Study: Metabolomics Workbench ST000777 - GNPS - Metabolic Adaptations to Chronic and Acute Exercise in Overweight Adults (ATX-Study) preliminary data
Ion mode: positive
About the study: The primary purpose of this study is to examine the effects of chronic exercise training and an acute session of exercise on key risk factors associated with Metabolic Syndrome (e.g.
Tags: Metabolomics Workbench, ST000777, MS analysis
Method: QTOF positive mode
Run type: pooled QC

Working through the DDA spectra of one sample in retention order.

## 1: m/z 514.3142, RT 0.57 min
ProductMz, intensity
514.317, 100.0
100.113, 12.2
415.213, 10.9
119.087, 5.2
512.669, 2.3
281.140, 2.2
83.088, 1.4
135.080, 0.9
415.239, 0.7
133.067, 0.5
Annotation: No annotation.

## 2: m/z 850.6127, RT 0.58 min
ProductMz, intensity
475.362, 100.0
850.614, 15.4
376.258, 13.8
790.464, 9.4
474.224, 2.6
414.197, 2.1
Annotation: Unassigned.

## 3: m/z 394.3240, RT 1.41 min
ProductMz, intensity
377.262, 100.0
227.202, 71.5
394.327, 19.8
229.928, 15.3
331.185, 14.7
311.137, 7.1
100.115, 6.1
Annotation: No confident match or formula.

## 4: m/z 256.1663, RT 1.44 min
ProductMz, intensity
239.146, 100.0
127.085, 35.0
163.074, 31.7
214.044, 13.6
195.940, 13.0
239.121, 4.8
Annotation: Not annotated.

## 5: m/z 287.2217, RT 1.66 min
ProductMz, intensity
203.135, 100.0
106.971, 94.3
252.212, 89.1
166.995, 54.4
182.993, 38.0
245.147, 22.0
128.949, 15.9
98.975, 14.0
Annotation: Unknown.

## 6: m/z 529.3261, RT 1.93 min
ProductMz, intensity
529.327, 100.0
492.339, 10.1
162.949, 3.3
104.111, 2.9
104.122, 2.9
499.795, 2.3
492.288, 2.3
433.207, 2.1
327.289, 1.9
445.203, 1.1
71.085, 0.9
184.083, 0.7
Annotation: No confident match or formula.

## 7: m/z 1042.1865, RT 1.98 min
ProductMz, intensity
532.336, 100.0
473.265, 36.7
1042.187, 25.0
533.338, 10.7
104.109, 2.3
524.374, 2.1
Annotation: Not annotated.

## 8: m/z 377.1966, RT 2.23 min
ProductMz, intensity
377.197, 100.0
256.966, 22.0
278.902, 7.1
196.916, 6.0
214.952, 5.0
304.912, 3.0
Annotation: Unknown.

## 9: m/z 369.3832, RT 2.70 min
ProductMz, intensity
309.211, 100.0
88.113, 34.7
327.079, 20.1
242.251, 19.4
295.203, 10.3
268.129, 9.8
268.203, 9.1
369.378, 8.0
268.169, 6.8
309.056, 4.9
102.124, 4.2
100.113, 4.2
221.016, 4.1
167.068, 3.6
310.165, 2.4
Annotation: No confident match or formula.

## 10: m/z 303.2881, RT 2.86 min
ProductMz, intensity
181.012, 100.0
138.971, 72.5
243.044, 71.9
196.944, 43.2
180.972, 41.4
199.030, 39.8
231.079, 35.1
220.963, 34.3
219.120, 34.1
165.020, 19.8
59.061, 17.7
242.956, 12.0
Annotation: Unassigned.

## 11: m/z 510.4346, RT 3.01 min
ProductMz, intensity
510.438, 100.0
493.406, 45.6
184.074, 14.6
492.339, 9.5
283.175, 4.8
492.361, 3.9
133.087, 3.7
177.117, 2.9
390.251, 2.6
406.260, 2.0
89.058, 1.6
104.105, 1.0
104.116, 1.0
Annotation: Not annotated.

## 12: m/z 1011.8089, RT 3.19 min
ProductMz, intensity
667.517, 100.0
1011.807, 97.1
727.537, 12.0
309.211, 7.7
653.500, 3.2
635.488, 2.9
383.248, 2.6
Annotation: No confident match or formula.

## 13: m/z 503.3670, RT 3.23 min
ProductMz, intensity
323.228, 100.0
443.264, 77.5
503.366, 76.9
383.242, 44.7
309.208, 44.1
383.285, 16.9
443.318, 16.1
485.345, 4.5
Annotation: No annotation.

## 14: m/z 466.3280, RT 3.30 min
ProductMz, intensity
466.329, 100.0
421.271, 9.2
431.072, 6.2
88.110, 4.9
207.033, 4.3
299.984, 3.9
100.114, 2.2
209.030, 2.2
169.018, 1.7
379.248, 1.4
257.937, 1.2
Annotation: No confident match or formula.

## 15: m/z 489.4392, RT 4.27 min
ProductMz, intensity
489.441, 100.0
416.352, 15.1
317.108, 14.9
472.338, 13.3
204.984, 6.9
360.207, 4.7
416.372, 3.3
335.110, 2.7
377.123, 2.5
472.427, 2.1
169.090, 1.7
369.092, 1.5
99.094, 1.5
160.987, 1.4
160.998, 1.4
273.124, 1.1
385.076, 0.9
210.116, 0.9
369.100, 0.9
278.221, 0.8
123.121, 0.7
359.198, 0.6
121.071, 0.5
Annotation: Not annotated.
